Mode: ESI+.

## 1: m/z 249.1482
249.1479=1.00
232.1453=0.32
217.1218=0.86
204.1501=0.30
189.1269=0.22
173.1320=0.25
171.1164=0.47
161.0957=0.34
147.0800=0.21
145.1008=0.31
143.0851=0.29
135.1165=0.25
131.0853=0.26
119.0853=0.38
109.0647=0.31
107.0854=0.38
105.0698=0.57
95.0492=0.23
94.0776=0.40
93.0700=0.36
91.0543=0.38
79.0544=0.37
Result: The ion is C15H21O3+. tR 9.3 min.
Peaks:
249.1479: C15H21O3+ precursor
232.1453: C15H20O2+•
217.1218: C14H17O2+
204.1501: C14H20O+•
189.1269: C13H17O+
173.1320: C13H17+
171.1164: C13H15+
161.0957: C11H13O+
147.0800: C10H11O+
145.1008: C11H13+
143.0851: C11H11+
135.1165: C10H15+
131.0853: C10H11+
119.0853: C9H11+
109.0647: C7H9O+
107.0854: C8H11+
105.0698: C8H9+
95.0492: C6H7O+
93.0700: C7H9+
91.0543: C7H7+
79.0544: C6H7+

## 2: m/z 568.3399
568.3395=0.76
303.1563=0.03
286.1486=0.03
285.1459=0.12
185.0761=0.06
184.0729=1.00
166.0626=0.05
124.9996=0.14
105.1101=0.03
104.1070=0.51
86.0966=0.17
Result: Fragments are those of a lysophosphatidylcholine. Mass fits LPC 22:6, C30H50NO7P, as [M+H]+. Double-bond position and branching are not determined. tR 9.4 min.
Peaks:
568.3395: C30H51NO7P+ precursor
285.1459: C11H26O6P+
184.0729: C5H15NO4P+
166.0626: C5H13NO3P+
124.9996: C2H6O4P+
104.1070: C5H14NO+
86.0966: C5H12N+

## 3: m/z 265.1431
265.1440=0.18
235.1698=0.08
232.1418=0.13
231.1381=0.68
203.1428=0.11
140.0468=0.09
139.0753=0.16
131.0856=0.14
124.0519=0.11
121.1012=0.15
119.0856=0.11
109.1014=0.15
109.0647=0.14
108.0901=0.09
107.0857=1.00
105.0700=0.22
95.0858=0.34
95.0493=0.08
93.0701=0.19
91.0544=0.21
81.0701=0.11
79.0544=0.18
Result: The ion is C15H21O4+. tR 9.3 min.
Peaks:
265.1440: C15H21O4+ precursor
203.1428: C14H19O+
139.0753: C8H11O2+
131.0856: C10H11+
124.0519: C7H8O2+•
121.1012: C9H13+
119.0856: C9H11+
109.1014: C8H13+
109.0647: C7H9O+
107.0857: C8H11+
105.0700: C8H9+
95.0858: C7H11+
95.0493: C6H7O+
93.0701: C7H9+
91.0544: C7H7+
81.0701: C6H9+
79.0544: C6H7+

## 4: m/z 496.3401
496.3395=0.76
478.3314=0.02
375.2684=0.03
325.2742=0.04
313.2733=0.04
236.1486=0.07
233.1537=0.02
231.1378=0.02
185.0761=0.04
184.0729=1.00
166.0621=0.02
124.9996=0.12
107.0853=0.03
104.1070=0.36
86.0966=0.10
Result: [M+H]+ of LPC 16:0, C24H50NO7P (rule-based lipid annotation). tR 9.4 min.
Peaks:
496.3395: C24H51NO7P+ precursor
184.0729: C5H15NO4P+
124.9996: C2H6O4P+
104.1070: C5H14NO+
86.0966: C5H12N+

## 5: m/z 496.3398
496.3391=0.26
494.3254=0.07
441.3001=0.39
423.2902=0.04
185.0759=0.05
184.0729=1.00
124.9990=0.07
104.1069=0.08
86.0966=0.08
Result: Lipid: LPC 16:0 (C24H50NO7P, [M+H]+). The spectrum gives chain length, not branching or attachment site. tR 9.1 min.
Peaks:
496.3391: C24H51NO7P+ precursor
441.3001: C24H44NO4P+•
184.0729: C5H15NO4P+
124.9990: C2H6O4P+
104.1069: C5H14NO+
86.0966: C5H12N+

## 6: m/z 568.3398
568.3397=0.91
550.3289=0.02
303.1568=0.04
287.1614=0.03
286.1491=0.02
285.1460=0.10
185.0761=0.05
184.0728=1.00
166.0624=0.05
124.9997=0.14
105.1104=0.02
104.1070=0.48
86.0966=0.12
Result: lysophosphatidylcholine; LPC 22:6; C30H50NO7P; [M+H]+. The chain is known only by its carbons and double bonds. tR 9.4 min.
Peaks:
568.3397: C30H51NO7P+ precursor
303.1568: C11H28O7P+
285.1460: C11H26O6P+
184.0728: C5H15NO4P+
166.0624: C5H13NO3P+
124.9997: C2H6O4P+
104.1070: C5H14NO+
86.0966: C5H12N+

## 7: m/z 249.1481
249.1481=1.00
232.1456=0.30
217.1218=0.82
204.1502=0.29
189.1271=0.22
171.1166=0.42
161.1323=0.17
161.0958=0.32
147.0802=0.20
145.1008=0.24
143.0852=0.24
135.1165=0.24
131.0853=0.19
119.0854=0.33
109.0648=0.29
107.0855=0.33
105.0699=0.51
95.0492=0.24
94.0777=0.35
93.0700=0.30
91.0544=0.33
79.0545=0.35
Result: The ion is C15H21O3+. tR 9.4 min.
Peaks:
249.1481: C15H21O3+ precursor
232.1456: C15H20O2+•
217.1218: C14H17O2+
204.1502: C14H20O+•
189.1271: C13H17O+
171.1166: C13H15+
161.1323: C12H17+
161.0958: C11H13O+
147.0802: C10H11O+
145.1008: C11H13+
143.0852: C11H11+
135.1165: C10H15+
131.0853: C10H11+
119.0854: C9H11+
109.0648: C7H9O+
107.0855: C8H11+
105.0699: C8H9+
95.0492: C6H7O+
93.0700: C7H9+
91.0544: C7H7+
79.0545: C6H7+

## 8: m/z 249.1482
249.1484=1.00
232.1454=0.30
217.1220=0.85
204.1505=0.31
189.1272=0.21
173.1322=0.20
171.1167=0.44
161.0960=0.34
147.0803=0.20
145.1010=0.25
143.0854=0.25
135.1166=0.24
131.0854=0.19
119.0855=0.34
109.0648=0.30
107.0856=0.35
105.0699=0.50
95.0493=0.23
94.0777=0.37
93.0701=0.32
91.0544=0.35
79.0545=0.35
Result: The ion is C15H21O3+. tR 9.3 min.
Peaks:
249.1484: C15H21O3+ precursor
232.1454: C15H20O2+•
217.1220: C14H17O2+
204.1505: C14H20O+•
189.1272: C13H17O+
173.1322: C13H17+
171.1167: C13H15+
161.0960: C11H13O+
147.0803: C10H11O+
145.1010: C11H13+
143.0854: C11H11+
135.1166: C10H15+
131.0854: C10H11+
119.0855: C9H11+
109.0648: C7H9O+
107.0856: C8H11+
105.0699: C8H9+
95.0493: C6H7O+
93.0701: C7H9+
91.0544: C7H7+
79.0545: C6H7+

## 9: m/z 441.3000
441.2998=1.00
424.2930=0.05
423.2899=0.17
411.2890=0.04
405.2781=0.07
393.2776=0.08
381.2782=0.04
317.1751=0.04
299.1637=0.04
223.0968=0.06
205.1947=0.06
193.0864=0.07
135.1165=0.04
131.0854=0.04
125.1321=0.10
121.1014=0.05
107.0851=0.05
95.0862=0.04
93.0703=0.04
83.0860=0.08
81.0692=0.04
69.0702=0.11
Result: The ion is C28H41O4+. Likely class: Steroids and steroid derivatives. tR 9.0 min.
Peaks:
441.2998: C28H41O4+ precursor
423.2899: C28H39O3+
411.2890: C27H39O3+
405.2781: C28H37O2+
393.2776: C27H37O2+
381.2782: C26H37O2+
317.1751: C19H25O4+
299.1637: C19H23O3+
223.0968: C12H15O4+
205.1947: C15H25+
193.0864: C11H13O3+
135.1165: C10H15+
131.0854: C10H11+
125.1321: C9H17+
121.1014: C9H13+
107.0851: C8H11+
95.0862: C7H11+
93.0703: C7H9+
83.0860: C6H11+
81.0692: C6H9+
69.0702: C5H9+

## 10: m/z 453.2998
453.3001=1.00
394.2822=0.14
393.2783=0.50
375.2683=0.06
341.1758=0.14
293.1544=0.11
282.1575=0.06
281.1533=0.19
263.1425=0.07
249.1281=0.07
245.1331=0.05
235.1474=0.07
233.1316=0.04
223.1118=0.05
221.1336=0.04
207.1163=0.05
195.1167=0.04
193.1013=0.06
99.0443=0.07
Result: Ion formula probably C29H41O4+. tR 9.4 min.
Peaks:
453.3001: C29H41O4+ precursor
393.2783: C27H37O2+
375.2683: C27H35O+
341.1758: C21H25O4+
293.1544: C20H21O2+
281.1533: C19H21O2+
263.1425: C19H19O+
249.1281: C18H17O+
245.1331: C19H17+
235.1474: C18H19+
233.1316: C18H17+
223.1118: C16H15O+
207.1163: C16H15+
195.1167: C15H15+
193.1013: C15H13+
99.0443: C5H7O2+

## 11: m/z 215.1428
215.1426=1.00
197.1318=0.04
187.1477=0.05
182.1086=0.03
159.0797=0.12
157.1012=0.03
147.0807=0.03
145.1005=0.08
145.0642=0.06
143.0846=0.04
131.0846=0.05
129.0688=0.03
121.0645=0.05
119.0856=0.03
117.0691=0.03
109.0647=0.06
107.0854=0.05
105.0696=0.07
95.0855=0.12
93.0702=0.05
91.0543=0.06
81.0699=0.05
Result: The ion is C15H19O+. tR 9.1 min.
Peaks:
215.1426: C15H19O+ precursor
197.1318: C15H17+
187.1477: C14H19+
182.1086: C14H14+•
159.0797: C11H11O+
157.1012: C12H13+
147.0807: C10H11O+
145.1005: C11H13+
145.0642: C10H9O+
143.0846: C11H11+
131.0846: C10H11+
121.0645: C8H9O+
119.0856: C9H11+
117.0691: C9H9+
109.0647: C7H9O+
107.0854: C8H11+
105.0696: C8H9+
95.0855: C7H11+
93.0702: C7H9+
91.0543: C7H7+
81.0699: C6H9+

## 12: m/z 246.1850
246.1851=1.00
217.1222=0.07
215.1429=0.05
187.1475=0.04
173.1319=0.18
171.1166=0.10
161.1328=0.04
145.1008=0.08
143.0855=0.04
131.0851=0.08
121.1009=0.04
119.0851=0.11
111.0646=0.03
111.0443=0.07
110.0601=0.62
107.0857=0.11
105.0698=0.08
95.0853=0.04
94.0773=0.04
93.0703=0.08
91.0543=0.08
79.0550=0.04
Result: The ion is C16H24NO+. tR 9.2 min.
Peaks:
246.1851: C16H24NO+ precursor
215.1429: C15H19O+
187.1475: C14H19+
173.1319: C13H17+
171.1166: C13H15+
161.1328: C12H17+
145.1008: C11H13+
143.0855: C11H11+
131.0851: C10H11+
121.1009: C9H13+
119.0851: C9H11+
110.0601: C6H8NO+
107.0857: C8H11+
105.0698: C8H9+
95.0853: C7H11+
93.0703: C7H9+
91.0543: C7H7+
79.0550: C6H7+

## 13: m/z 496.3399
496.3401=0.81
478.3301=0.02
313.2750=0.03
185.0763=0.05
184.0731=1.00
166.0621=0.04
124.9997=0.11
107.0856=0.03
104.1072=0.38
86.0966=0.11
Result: Level 3: LPC 16:0 | C24H50NO7P | [M+H]+. The spectrum gives chain length, not branching or attachment site. tR 9.4 min.
Peaks:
496.3401: C24H51NO7P+ precursor
184.0731: C5H15NO4P+
124.9997: C2H6O4P+
104.1072: C5H14NO+
86.0966: C5H12N+

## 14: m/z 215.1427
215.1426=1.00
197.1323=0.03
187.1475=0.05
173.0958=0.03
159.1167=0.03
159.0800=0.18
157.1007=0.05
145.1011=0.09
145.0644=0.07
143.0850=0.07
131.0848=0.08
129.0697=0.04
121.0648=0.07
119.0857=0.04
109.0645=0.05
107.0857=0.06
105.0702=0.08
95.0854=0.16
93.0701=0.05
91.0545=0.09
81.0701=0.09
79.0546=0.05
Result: The ion is C15H19O+. tR 9.1 min.
Peaks:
215.1426: C15H19O+ precursor
197.1323: C15H17+
187.1475: C14H19+
173.0958: C12H13O+
159.1167: C12H15+
159.0800: C11H11O+
157.1007: C12H13+
145.1011: C11H13+
145.0644: C10H9O+
143.0850: C11H11+
131.0848: C10H11+
129.0697: C10H9+
121.0648: C8H9O+
119.0857: C9H11+
109.0645: C7H9O+
107.0857: C8H11+
105.0702: C8H9+
95.0854: C7H11+
93.0701: C7H9+
91.0545: C7H7+
81.0701: C6H9+
79.0546: C6H7+

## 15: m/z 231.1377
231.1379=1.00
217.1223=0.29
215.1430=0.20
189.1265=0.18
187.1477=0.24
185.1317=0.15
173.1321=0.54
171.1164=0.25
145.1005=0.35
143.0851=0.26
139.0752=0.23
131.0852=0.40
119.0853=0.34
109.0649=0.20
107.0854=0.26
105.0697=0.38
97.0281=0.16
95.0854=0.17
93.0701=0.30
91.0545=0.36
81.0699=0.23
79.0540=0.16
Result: The ion is C15H19O2+. tR 9.3 min.
Peaks:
231.1379: C15H19O2+ precursor
217.1223: C14H17O2+
189.1265: C13H17O+
187.1477: C14H19+
185.1317: C14H17+
173.1321: C13H17+
171.1164: C13H15+
145.1005: C11H13+
143.0851: C11H11+
139.0752: C8H11O2+
131.0852: C10H11+
119.0853: C9H11+
109.0649: C7H9O+
107.0854: C8H11+
105.0697: C8H9+
97.0281: C5H5O2+
95.0854: C7H11+
93.0701: C7H9+
91.0545: C7H7+
81.0699: C6H9+
79.0540: C6H7+

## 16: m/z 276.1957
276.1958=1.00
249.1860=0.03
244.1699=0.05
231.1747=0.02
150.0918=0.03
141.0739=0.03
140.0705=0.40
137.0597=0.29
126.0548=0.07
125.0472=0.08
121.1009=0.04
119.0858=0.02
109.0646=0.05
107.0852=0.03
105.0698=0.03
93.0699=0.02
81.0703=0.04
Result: The ion is C17H26NO2+. tR 9.1 min.
Peaks:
276.1958: C17H26NO2+ precursor
244.1699: C16H22NO+
231.1747: C16H23O+
150.0918: C9H12NO+
140.0705: C7H10NO2+
137.0597: C8H9O2+
126.0548: C6H8NO2+
125.0472: C6H7NO2+•
121.1009: C9H13+
119.0858: C9H11+
109.0646: C7H9O+
107.0852: C8H11+
105.0698: C8H9+
93.0699: C7H9+
81.0703: C6H9+

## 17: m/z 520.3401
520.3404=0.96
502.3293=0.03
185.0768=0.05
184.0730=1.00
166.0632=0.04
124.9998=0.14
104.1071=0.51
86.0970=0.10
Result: LPC 18:2, C26H50NO7P, [M+H]+; lysophosphatidylcholine by its class-specific fragments. tR 9.4 min.
Peaks:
520.3404: C26H51NO7P+ precursor
184.0730: C5H15NO4P+
124.9998: C2H6O4P+
104.1071: C5H14NO+
86.0970: C5H12N+

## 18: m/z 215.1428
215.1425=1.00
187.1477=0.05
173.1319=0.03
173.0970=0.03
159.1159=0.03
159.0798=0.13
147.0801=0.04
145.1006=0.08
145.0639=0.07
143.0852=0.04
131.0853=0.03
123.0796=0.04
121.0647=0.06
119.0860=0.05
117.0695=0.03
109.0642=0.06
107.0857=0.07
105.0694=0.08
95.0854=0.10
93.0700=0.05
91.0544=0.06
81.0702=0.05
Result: The ion is C15H19O+. tR 9.0 min.
Peaks:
215.1425: C15H19O+ precursor
187.1477: C14H19+
173.1319: C13H17+
159.1159: C12H15+
159.0798: C11H11O+
147.0801: C10H11O+
145.1006: C11H13+
145.0639: C10H9O+
143.0852: C11H11+
131.0853: C10H11+
123.0796: C8H11O+
121.0647: C8H9O+
119.0860: C9H11+
117.0695: C9H9+
109.0642: C7H9O+
107.0857: C8H11+
105.0694: C8H9+
95.0854: C7H11+
93.0700: C7H9+
91.0544: C7H7+
81.0702: C6H9+

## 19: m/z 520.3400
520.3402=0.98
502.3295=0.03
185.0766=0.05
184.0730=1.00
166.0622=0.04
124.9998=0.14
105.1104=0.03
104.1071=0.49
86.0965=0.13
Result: Level 3: LPC 18:2 | C26H50NO7P | [M+H]+. Double-bond position and branching are not determined. tR 9.4 min.
Peaks:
520.3402: C26H51NO7P+ precursor
184.0730: C5H15NO4P+
166.0622: C5H13NO3P+
124.9998: C2H6O4P+
104.1071: C5H14NO+
86.0965: C5H12N+

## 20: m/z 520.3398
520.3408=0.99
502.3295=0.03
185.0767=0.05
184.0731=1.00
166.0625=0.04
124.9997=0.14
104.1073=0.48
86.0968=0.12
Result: lysophosphatidylcholine; LPC 18:2; C26H50NO7P; [M+H]+. tR 9.3 min.
Peaks:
520.3408: C26H51NO7P+ precursor
184.0731: C5H15NO4P+
124.9997: C2H6O4P+
104.1073: C5H14NO+
86.0968: C5H12N+

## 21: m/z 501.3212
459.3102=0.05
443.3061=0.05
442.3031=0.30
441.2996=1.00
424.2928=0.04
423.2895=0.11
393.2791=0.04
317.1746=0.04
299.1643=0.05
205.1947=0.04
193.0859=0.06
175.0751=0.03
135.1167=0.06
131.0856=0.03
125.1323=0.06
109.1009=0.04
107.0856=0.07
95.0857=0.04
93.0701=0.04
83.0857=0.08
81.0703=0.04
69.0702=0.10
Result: The ion is C30H45O6+. tR 9.0 min.
Peaks:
459.3102: C28H43O5+
441.2996: C28H41O4+
423.2895: C28H39O3+
299.1643: C19H23O3+
205.1947: C15H25+
193.0859: C11H13O3+
135.1167: C10H15+
125.1323: C9H17+
109.1009: C8H13+
107.0856: C8H11+
83.0857: C6H11+
69.0702: C5H9+

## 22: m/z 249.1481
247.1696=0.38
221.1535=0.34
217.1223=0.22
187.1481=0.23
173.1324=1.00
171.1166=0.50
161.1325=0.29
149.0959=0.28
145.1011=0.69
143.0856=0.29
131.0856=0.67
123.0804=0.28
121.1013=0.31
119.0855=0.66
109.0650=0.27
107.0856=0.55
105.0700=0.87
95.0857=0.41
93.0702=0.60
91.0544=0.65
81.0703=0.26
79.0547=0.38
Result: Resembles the [M+H]+ spectrum of 7-ethenyl-1,4a,7-trimethyl-6-oxo-2,3,4,8,8a,9,10,10a-octahydrophenanthrene-1-carboxylic acid (C=CC1(C)CC2=C(CC1=O)C1(C)CCCC(C)(C(=O)O)C1CC2, m/z 317.2111); the precursor differs by -C5H8. Formula C15H20O3, [M+H]+. Treat the relationship as a lead only. tR 9.2 min.
Peaks:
221.1535: C14H21O2+
187.1481: C14H19+
173.1324: C13H17+
171.1166: C13H15+
161.1325: C12H17+
149.0959: C10H13O+
145.1011: C11H13+
143.0856: C11H11+
131.0856: C10H11+
121.1013: C9H13+
119.0855: C9H11+
109.0650: C7H9O+
107.0856: C8H11+
105.0700: C8H9+
95.0857: C7H11+
93.0702: C7H9+
91.0544: C7H7+
81.0703: C6H9+
79.0547: C6H7+

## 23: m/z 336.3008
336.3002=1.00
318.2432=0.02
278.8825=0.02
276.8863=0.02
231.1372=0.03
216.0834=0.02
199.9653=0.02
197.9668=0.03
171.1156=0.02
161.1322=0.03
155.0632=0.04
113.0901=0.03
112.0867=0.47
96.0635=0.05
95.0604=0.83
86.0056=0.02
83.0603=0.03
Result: Likely formula C20H37N3O ([M+H]+, ion C20H38N3O+). Likely class: Fatty Acyls. tR 9.2 min.
Peaks:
336.3002: C20H38N3O+ precursor
112.0867: C5H10N3+
95.0604: C5H7N2+

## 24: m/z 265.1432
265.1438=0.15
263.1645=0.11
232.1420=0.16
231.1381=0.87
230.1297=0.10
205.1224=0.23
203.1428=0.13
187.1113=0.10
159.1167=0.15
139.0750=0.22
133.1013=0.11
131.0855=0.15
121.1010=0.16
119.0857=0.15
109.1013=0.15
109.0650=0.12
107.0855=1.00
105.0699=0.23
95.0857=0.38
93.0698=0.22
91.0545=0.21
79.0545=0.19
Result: The ion is C15H21O4+. tR 9.3 min.
Peaks:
265.1438: C15H21O4+ precursor
205.1224: C13H17O2+
203.1428: C14H19O+
187.1113: C13H15O+
159.1167: C12H15+
139.0750: C8H11O2+
133.1013: C10H13+
131.0855: C10H11+
121.1010: C9H13+
119.0857: C9H11+
109.1013: C8H13+
109.0650: C7H9O+
107.0855: C8H11+
105.0699: C8H9+
95.0857: C7H11+
93.0698: C7H9+
91.0545: C7H7+
79.0545: C6H7+

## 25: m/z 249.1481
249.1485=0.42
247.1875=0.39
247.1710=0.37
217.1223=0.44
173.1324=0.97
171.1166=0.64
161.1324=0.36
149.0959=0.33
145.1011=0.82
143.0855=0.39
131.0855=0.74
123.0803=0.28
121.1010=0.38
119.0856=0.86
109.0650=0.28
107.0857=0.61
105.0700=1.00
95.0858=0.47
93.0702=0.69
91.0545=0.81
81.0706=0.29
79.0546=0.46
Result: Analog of 7-ethenyl-1,4a,7-trimethyl-6-oxo-2,3,4,8,8a,9,10,10a-octahydrophenanthrene-1-carboxylic acid (C=CC1(C)CC2=C(CC1=O)C1(C)CCCC(C)(C(=O)O)C1CC2); mass difference -68.0626, -C5H8. Ion C15H21O3+, neutral C15H20O3. The scaffold is a hypothesis. tR 9.2 min.
Peaks:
249.1485: C15H21O3+ precursor
173.1324: C13H17+
171.1166: C13H15+
161.1324: C12H17+
149.0959: C10H13O+
145.1011: C11H13+
143.0855: C11H11+
131.0855: C10H11+
121.1010: C9H13+
119.0856: C9H11+
109.0650: C7H9O+
107.0857: C8H11+
105.0700: C8H9+
95.0858: C7H11+
93.0702: C7H9+
91.0545: C7H7+
81.0706: C6H9+
79.0546: C6H7+

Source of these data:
Source: Verongula (sponge)
Study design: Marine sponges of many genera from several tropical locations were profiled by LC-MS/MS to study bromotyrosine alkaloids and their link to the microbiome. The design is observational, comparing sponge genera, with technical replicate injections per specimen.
Sample: extract: dichloromethane-methanol (1:1); method: C18 reversed phase, positive ESI, Bruker ImpactII Qq-TOF; material: frozen sponge tissue
Title: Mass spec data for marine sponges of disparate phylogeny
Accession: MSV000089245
